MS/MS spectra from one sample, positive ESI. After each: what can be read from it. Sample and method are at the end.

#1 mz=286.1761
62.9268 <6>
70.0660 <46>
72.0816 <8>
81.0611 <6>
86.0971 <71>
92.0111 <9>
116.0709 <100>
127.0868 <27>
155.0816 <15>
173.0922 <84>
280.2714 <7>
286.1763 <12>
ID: Level 3: related to the [M+H]+ ion of diprotin A, CCC(C)C(N)C(=O)N1CCCC1C(=O)NC(C(=O)O)C(C)CC, with -C4H8 (-56.0626 Da). So [M+H]+ of C13H23N3O4. Treat the relationship as a lead only. tR 6.1 min.
Annotated peaks: m/z 70.0660 C4H8N+; m/z 72.0816 C4H10N+; m/z 86.0971 C5H12N+; m/z 116.0709 C5H10NO2+ (loss of C8H14N2O2); m/z 127.0868 C6H11N2O+ (loss of C7H13NO3); m/z 155.0816 C7H11N2O2+ (loss of C6H13NO2); m/z 173.0922 C7H13N2O3+ (loss of C6H11NO); m/z 286.1763 precursor

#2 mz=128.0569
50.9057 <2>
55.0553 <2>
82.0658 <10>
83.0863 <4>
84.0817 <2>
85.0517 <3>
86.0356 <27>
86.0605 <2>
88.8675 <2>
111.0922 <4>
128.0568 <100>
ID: Ion C3H6N5O+, likely [M+H]+ of C3H5N5O; structure open. Class: Triazines. (p = 0.95). tR 6.4 min.
Candidates for C3H5N5O [M+H]+, with the chance of each: Ammeline, Nc1nc(N)nc(O)n1, p=42%; other, p=58%

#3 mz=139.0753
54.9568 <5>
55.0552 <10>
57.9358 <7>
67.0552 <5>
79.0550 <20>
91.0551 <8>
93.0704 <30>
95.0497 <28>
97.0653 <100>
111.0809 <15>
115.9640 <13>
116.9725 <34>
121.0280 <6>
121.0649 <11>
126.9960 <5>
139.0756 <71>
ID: The ion is C8H11O2+. (p = 1.00). tR 7.1 min.
Annotated peaks: m/z 55.0552 C4H7+ (loss of C4H4O2); m/z 67.0552 C5H7+ (loss of C3H4O2); m/z 79.0550 C6H7+ (loss of C2H4O2); m/z 91.0551 C7H7+ (loss of CH4O2); m/z 93.0704 C7H9+ (loss of CH2O2); m/z 95.0497 C6H7O+ (loss of C2H4O); m/z 97.0653 C6H9O+ (loss of C2H2O); m/z 111.0809 C7H11O+ (loss of CO); m/z 121.0649 C8H9O+ (loss of H2O); m/z 139.0756 precursor

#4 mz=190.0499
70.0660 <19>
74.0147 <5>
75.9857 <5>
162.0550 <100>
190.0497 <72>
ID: Ion C10H8NO3+, likely [M+H]+ of C10H7NO3; structure open. (p = 0.91). tR 7.4 min.
Annotated peaks: m/z 162.0550 C9H8NO2+ (loss of CO); m/z 190.0497 precursor
Candidates for C10H7NO3 [M+H]+, with the chance of each: Kynurenic acid, O=C(O)c1cc(=O)c2ccccc2[nH]1, p=43%; (8-hydroxyquinolin-2-yl) formate, O=COc1ccc2cccc(O)c2n1, p=6%; 8-hydroxy-2-quinolinecarboxylic acid, O=C(O)c1ccc2cccc(O)c2n1, p=5%; other, p=46%

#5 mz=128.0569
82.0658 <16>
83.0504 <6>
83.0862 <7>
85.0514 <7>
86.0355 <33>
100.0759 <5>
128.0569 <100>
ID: Ion C3H6N5O+, likely [M+H]+ of C3H5N5O; structure open. Class: Triazines. (p = 0.97). tR 7.8 min.
Candidates for C3H5N5O [M+H]+, with the chance of each: Ammeline, Nc1nc(N)nc(O)n1, p=43%; other, p=57%

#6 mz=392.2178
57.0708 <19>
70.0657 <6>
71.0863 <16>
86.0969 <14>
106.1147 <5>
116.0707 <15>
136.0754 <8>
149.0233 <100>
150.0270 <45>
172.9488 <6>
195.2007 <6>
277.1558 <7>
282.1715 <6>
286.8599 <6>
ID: Ion C20H30N3O5+, likely [M+H]+ of C20H29N3O5; structure open. Class: Carboxylic acids and derivatives. (p = 0.95). tR 7.8 min.
Annotated peaks: m/z 57.0708 C4H9+; m/z 70.0657 C4H8N+; m/z 71.0863 C5H11+; m/z 86.0969 C5H12N+; m/z 116.0707 C5H10NO2+; m/z 136.0754 C8H10NO+; m/z 149.0233 C8H5O3+; m/z 277.1558 C15H21N2O3+ (loss of C5H9NO2); m/z 282.1715 C15H24NO4+ (loss of C5H6N2O)
Candidates for C20H29N3O5 [M+H]+, with the chance of each: Tyr-Ile-Pro, CCC(C)C(NC(=O)C(N)Cc1ccc(O)cc1)C(=O)N1CCCC1C(=O)O, p=6%; Tyr-Leu-Pro, CC(C)CC(NC(=O)C(N)Cc1ccc(O)cc1)C(=O)N1CCCC1C(=O)O, p=6%; other, p=88%

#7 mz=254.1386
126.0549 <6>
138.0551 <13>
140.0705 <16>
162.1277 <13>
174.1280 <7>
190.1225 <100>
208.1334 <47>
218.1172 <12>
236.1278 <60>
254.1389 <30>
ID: Ion C13H20NO4+, likely [M+H]+ of C13H19NO4; structure open. (p = 0.92). tR 8.0 min.
Annotated peaks: m/z 126.0549 C6H8NO2+ (loss of C7H12O2); m/z 138.0551 C7H8NO2+ (loss of C6H12O2); m/z 140.0705 C7H10NO2+ (loss of C6H10O2); m/z 162.1277 C11H16N+ (loss of C2H4O4); m/z 174.1280 C12H16N+ (loss of CH4O4); m/z 190.1225 C12H16NO+ (loss of CH2O2 + H2O); m/z 208.1334 C12H18NO2+ (loss of CH2O2); m/z 254.1389 precursor

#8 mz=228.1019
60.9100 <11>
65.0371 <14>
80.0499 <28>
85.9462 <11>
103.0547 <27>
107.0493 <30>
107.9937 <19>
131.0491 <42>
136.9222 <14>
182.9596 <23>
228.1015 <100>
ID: The ion is C14H14NO2+. (p = 0.97). tR 8.0 min.
Annotated peaks: m/z 80.0499 C5H6N+ (loss of C9H8O2); m/z 103.0547 C8H7+ (loss of C6H7NO2); m/z 107.0493 C7H7O+ (loss of C7H7NO); m/z 131.0491 C9H7O+ (loss of C5H7NO); m/z 228.1015 precursor
Candidates for C14H13NO2 [M+H]+, with the chance of each: 1-[(E)-3-phenylprop-2-enoyl]-2,3-dihydropyridin-6-one, O=C1C=CCCN1C(=O)C=Cc1ccccc1, p=9%; Diphenan, NC(=O)Oc1ccc(Cc2ccccc2)cc1, p=5%; other, p=86%

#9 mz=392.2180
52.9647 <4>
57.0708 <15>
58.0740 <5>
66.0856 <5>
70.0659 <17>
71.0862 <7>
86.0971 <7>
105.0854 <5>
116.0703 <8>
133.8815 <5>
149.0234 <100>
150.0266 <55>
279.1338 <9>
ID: Ion C20H30N3O5+, likely [M+H]+ of C20H29N3O5; structure open. Class: Carboxylic acids and derivatives. (p = 0.94). tR 8.7 min.
Annotated peaks: m/z 57.0708 C4H9+; m/z 70.0659 C4H8N+; m/z 71.0862 C5H11+; m/z 86.0971 C5H12N+; m/z 116.0703 C5H10NO2+; m/z 149.0234 C8H5O3+

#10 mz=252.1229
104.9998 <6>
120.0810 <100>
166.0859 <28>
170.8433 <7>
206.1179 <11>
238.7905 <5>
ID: Ion C13H18NO4+, likely [M+H]+ of C13H17NO4; structure open. Class: Carboxylic acids and derivatives. (p = 0.98). tR 11.1 min.
Annotated peaks: m/z 120.0810 C8H10N+ (loss of C5H8O4); m/z 206.1179 C12H16NO2+ (loss of CH2O2)

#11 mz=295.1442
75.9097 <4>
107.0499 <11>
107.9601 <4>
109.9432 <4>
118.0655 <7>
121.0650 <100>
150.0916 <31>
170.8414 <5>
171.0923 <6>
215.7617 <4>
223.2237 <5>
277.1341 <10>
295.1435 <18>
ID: Ion C18H19N2O2+, likely [M+H]+ of C18H18N2O2; structure open. (p = 0.89). tR 11.8 min.
Annotated peaks: m/z 107.0499 C7H7O+ (loss of C11H12N2O); m/z 118.0655 C8H8N+ (loss of C10H11NO2); m/z 121.0650 C8H9O+ (loss of C10H10N2O); m/z 150.0916 C9H12NO+ (loss of C9H7NO); m/z 171.0923 C11H11N2+ (loss of C7H8O2); m/z 277.1341 C18H17N2O+ (loss of H2O); m/z 295.1435 precursor
Candidates for C18H18N2O2 [M+H]+, with the chance of each: O=C(CNCCc1ccc(O)cc1)c1c[nH]c2ccccc12 (in silico), p=22%; other, p=78%

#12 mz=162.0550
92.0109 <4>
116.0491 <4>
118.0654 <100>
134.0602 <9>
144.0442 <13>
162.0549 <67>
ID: The ion is C9H8NO2+. (p = 1.00). tR 12.7 min.
Annotated peaks: m/z 118.0654 C8H8N+ (loss of CO2); m/z 134.0602 C8H8NO+ (loss of CO); m/z 144.0442 C9H6NO+ (loss of H2O); m/z 162.0549 precursor

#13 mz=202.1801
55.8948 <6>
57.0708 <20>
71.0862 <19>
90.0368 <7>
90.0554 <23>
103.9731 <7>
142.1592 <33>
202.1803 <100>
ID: Ion C11H24NO2+, likely [M+H]+ of C11H23NO2; structure open. Class: Carboxylic acids and derivatives. (p = 0.98). tR 13.4 min.
Annotated peaks: m/z 57.0708 C4H9+ (loss of C7H15NO2); m/z 71.0862 C5H11+ (loss of C6H13NO2); m/z 90.0554 C3H8NO2+ (loss of C8H16); m/z 142.1592 C9H20N+ (loss of C2H4O2); m/z 202.1803 precursor

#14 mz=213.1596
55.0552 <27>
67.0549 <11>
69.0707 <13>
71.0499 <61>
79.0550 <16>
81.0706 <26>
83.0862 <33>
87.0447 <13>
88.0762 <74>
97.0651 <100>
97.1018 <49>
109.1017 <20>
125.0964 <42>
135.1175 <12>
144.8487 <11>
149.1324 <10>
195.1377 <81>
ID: The ion is C11H21N2O2+. (p = 0.93). tR 14.6 min.
Annotated peaks: m/z 55.0552 C4H7+ (loss of C7H14N2O2); m/z 67.0549 C5H7+ (loss of C6H14N2O2); m/z 69.0707 C5H9+ (loss of C6H12N2O2); m/z 71.0499 C4H7O+ (loss of C7H14N2O); m/z 79.0550 C6H7+ (loss of C5H14N2O2); m/z 81.0706 C6H9+ (loss of C5H12N2O2); m/z 83.0862 C6H11+ (loss of C5H10N2O2); m/z 87.0447 C4H7O2+ (loss of C7H14N2); m/z 88.0762 C4H10NO+ (loss of C7H11NO); m/z 97.0651 C6H9O+ (loss of C5H12N2O); m/z 97.1018 C7H13+ (loss of C4H8N2O2); m/z 109.1017 C8H13+ (loss of C3H8N2O2); m/z 125.0964 C8H13O+ (loss of C3H8N2O); m/z 135.1175 C10H15+ (loss of CH6N2O2)

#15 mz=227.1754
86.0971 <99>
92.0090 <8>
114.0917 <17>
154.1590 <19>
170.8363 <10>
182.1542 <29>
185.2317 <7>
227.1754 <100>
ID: Ion C12H23N2O2+, likely [M+H]+ of C12H22N2O2; structure open. Class: Carboxylic acids and derivatives. (p = 0.95). tR 15.5 min.
Annotated peaks: m/z 86.0971 C5H12N+ (loss of C7H11NO2); m/z 114.0917 C6H12NO+ (loss of C6H11NO); m/z 154.1590 C10H20N+ (loss of C2H3NO2); m/z 182.1542 C11H20NO+ (loss of CH3NO); m/z 227.1754 precursor
Candidates for C12H22N2O2 [M+H]+, with the chance of each: Cyclo(L-leucyl-leucyl), CC(C)CC1NC(=O)C(CC(C)C)NC1=O, p=51%; Cyclo-(Leu-Ile), CCC(C)C1N=C(O)C(CC(C)C)N=C1O, p=4%; other, p=45%

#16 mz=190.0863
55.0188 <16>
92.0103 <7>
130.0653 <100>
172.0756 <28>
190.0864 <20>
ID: Ion C11H12NO2+, likely [M+H]+ of C11H11NO2; structure open. (p = 0.98). tR 16.8 min.
Annotated peaks: m/z 55.0188 C3H3O+ (loss of C8H9NO); m/z 130.0653 C9H8N+ (loss of C2H4O2); m/z 172.0756 C11H10NO+ (loss of H2O); m/z 190.0864 precursor
Candidates for C11H11NO2 [M+H]+, with the chance of each: Indole-3-propionic acid, O=C(O)CCc1c[nH]c2ccccc12, p=44%; other, p=56%

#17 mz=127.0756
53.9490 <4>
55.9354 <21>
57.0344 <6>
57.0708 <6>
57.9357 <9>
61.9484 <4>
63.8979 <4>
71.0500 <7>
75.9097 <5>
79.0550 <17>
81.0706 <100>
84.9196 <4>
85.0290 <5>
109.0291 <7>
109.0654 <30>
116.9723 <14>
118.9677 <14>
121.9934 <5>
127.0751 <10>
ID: Ion C7H11O2+, likely [M+H]+ of C7H10O2; structure open. (p = 0.98). tR 17.7 min.
Annotated peaks: m/z 57.0344 C3H5O+ (loss of C4H6O); m/z 57.0708 C4H9+ (loss of C3H2O2); m/z 71.0500 C4H7O+ (loss of C3H4O); m/z 79.0550 C6H7+ (loss of CH4O2); m/z 81.0706 C6H9+ (loss of CH2O2); m/z 85.0290 C4H5O2+ (loss of C3H6); m/z 109.0654 C7H9O+ (loss of H2O); m/z 127.0751 precursor
Candidates for C7H10O2 [M+H]+, with the chance of each: 1-Cyclohexene-1-carboxylic acid, O=C(O)C1=CCCCC1, p=9%; 2,4-dimethyl-2,3-dihydropyran-6-one, CC1=CC(=O)OC(C)C1, p=4%; other, p=87%

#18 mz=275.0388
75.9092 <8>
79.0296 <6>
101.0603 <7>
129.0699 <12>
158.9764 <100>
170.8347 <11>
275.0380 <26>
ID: The ion is C16H13Cl2+. (p = 0.99). tR 20.6 min.
Annotated peaks: m/z 129.0699 C10H9+ (loss of C6H4Cl2); m/z 158.9764 C7H5Cl2+ (loss of C9H8); m/z 275.0380 precursor

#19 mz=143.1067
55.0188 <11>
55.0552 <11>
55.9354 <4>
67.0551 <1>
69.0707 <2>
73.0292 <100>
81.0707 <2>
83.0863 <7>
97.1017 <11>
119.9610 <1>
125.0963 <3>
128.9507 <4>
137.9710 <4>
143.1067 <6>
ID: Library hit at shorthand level: FA 8:1 | C8H14O2 | [M+H]+. The chain is known only by its carbons and double bonds. Class: fatty acid. tR 23.2 min.
Annotated peaks: m/z 55.0188 C3H3O+ (loss of C5H12O); m/z 55.0552 C4H7+ (loss of C4H8O2); m/z 73.0292 C3H5O2+ (loss of C5H10); m/z 81.0707 C6H9+ (loss of C2H6O2); m/z 83.0863 C6H11+ (loss of C2H4O2); m/z 97.1017 C7H13+ (loss of CH2O2); m/z 125.0963 C8H13O+ (loss of H2O); m/z 143.1067 precursor

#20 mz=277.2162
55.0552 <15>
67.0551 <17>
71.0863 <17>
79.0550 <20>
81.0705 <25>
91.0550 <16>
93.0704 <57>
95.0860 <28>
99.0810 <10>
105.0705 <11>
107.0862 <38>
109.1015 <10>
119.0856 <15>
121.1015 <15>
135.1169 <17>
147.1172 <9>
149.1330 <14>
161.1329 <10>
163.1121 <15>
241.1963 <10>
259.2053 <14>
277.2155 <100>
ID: [M+H]+ of FA 18:4, C18H28O2; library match, given at the level the spectrum supports. Compound class: fatty acid. tR 28.9 min.
Annotated peaks: m/z 55.0552 C4H7+; m/z 67.0551 C5H7+; m/z 71.0863 C5H11+; m/z 79.0550 C6H7+ (loss of C12H22O2); m/z 81.0705 C6H9+ (loss of C12H20O2); m/z 91.0550 C7H7+ (loss of C11H22O2); m/z 93.0704 C7H9+ (loss of C11H20O2); m/z 95.0860 C7H11+ (loss of C11H18O2); m/z 99.0810 C6H11O+ (loss of C12H18O); m/z 105.0705 C8H9+ (loss of C10H20O2); m/z 107.0862 C8H11+ (loss of C10H18O2); m/z 109.1015 C8H13+ (loss of C10H16O2); m/z 119.0856 C9H11+ (loss of C9H18O2); m/z 121.1015 C9H13+ (loss of C9H16O2); m/z 135.1169 C10H15+ (loss of C8H14O2); m/z 147.1172 C11H15+ (loss of C7H14O2); m/z 149.1330 C11H17+ (loss of C7H12O2); m/z 161.1329 C12H17+ (loss of C6H12O2); m/z 163.1121 C11H15O+ (loss of C7H14O); m/z 241.1963 C18H25+ (loss of 2 H2O); m/z 277.2155 precursor

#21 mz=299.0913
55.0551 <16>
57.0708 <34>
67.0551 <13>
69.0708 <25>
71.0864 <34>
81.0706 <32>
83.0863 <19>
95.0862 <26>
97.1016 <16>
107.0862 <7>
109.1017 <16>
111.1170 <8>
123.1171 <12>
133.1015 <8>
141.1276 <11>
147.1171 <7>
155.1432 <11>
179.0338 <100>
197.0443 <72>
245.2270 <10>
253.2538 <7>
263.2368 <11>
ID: The ion is C17H15O5+. (p = 0.94). tR 30.7 min.
Annotated peaks: m/z 55.0551 C4H7+; m/z 67.0551 C5H7+; m/z 69.0708 C5H9+; m/z 81.0706 C6H9+; m/z 179.0338 C9H7O4+ (loss of C8H8O); m/z 197.0443 C9H9O5+ (loss of C8H6)
Candidates for C17H14O5 [M+H]+, with the chance of each: Isoneobavachalcone, COc1cc(O)c(C=O)cc1C(=O)C=Cc1ccc(O)cc1, p=7%; COc1cc(O)c(C(=O)C=Cc2ccc(O)cc2)cc1C=O, p=6%; other, p=87%

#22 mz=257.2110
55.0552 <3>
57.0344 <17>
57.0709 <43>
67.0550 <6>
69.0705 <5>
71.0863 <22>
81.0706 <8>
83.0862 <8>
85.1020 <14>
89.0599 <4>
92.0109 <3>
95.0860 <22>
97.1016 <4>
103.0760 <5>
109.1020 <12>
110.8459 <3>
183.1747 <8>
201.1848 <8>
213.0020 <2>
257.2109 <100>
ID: Lipid MG 12:0 (C15H30O4, [M+H-H2O]+), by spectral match. The spectrum gives chain length, not branching or attachment site. Compound class: monoacylglycerol. tR 31.9 min.
Annotated peaks: m/z 55.0552 C4H7+; m/z 57.0344 C3H5O+; m/z 57.0709 C4H9+; m/z 67.0550 C5H7+ (loss of C10H22O3); m/z 69.0705 C5H9+ (loss of C10H20O3); m/z 71.0863 C5H11+ (loss of C10H18O3); m/z 81.0706 C6H9+ (loss of C9H20O3); m/z 83.0862 C6H11+ (loss of C9H18O3); m/z 85.1020 C6H13+ (loss of C9H16O3); m/z 95.0860 C7H11+ (loss of C8H18O3); m/z 97.1016 C7H13+ (loss of C8H16O3); m/z 103.0760 C5H11O2+ (loss of C10H18O); m/z 109.1020 C8H13+ (loss of C7H16O3); m/z 183.1747 C12H23O+ (loss of C3H6O2); m/z 201.1848 C12H25O2+ (loss of C3H4O); m/z 257.2109 precursor

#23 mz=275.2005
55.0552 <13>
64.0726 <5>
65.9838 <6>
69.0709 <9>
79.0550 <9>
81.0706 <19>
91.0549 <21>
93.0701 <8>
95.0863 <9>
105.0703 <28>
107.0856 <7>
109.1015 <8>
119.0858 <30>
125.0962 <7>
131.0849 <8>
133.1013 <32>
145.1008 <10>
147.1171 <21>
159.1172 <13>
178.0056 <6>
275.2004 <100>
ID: The ion is C18H27O2+. Class: Fatty Acyls. (p = 1.00). tR 32.2 min.
Annotated peaks: m/z 55.0552 C4H7+; m/z 69.0709 C5H9+; m/z 79.0550 C6H7+ (loss of C12H20O2); m/z 81.0706 C6H9+ (loss of C12H18O2); m/z 91.0549 C7H7+ (loss of C11H20O2); m/z 93.0701 C7H9+ (loss of C11H18O2); m/z 95.0863 C7H11+ (loss of C11H16O2); m/z 105.0703 C8H9+ (loss of C10H18O2); m/z 107.0856 C8H11+ (loss of C10H16O2); m/z 109.1015 C8H13+ (loss of C10H14O2); m/z 119.0858 C9H11+ (loss of C9H16O2); m/z 125.0962 C8H13O+ (loss of C10H14O); m/z 133.1013 C10H13+ (loss of C8H14O2); m/z 145.1008 C11H13+ (loss of C7H14O2); m/z 147.1171 C11H15+ (loss of C7H12O2); m/z 159.1172 C12H15+ (loss of C6H12O2); m/z 275.2004 precursor

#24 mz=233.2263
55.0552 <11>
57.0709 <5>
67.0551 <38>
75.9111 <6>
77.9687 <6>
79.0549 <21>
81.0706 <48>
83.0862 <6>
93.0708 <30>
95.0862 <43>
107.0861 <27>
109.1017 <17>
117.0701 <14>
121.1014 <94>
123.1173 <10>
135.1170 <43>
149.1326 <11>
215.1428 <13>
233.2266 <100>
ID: The ion is C17H29+. (p = 1.00). tR 33.0 min.
Annotated peaks: m/z 55.0552 C4H7+ (loss of C13H22); m/z 57.0709 C4H9+ (loss of C13H20); m/z 67.0551 C5H7+ (loss of C12H22); m/z 79.0549 C6H7+ (loss of C11H22); m/z 81.0706 C6H9+ (loss of C11H20); m/z 83.0862 C6H11+ (loss of C11H18); m/z 93.0708 C7H9+ (loss of C10H20); m/z 95.0862 C7H11+ (loss of C10H18); m/z 107.0861 C8H11+ (loss of C9H18); m/z 109.1017 C8H13+ (loss of C9H16); m/z 121.1014 C9H13+ (loss of C8H16); m/z 123.1173 C9H15+ (loss of C8H14); m/z 135.1170 C10H15+ (loss of C7H14); m/z 149.1326 C11H17+ (loss of C6H12); m/z 233.2266 precursor

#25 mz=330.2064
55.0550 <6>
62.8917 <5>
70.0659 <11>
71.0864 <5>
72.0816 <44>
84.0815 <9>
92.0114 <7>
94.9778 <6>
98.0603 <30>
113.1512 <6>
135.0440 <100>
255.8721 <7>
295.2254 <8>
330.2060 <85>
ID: Ion C20H28NO3+, likely [M+H]+ of C20H27NO3; structure open. Class: Benzodioxoles. (p = 0.95). tR 33.2 min.
Annotated peaks: m/z 55.0550 C4H7+; m/z 70.0659 C4H8N+; m/z 71.0864 C5H11+; m/z 72.0816 C4H10N+; m/z 84.0815 C5H10N+; m/z 98.0603 C5H8NO+; m/z 135.0440 C8H7O2+ (loss of C12H21NO); m/z 330.2060 precursor
Candidates for C20H27NO3 [M+H]+, with the chance of each: Piperamide-C9:1, O=C(CCCCCCC=Cc1ccc2c(c1)OCO2)N1CCCC1, p=30%; other, p=70%

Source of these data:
Mass spectrometer: Q Exactive
This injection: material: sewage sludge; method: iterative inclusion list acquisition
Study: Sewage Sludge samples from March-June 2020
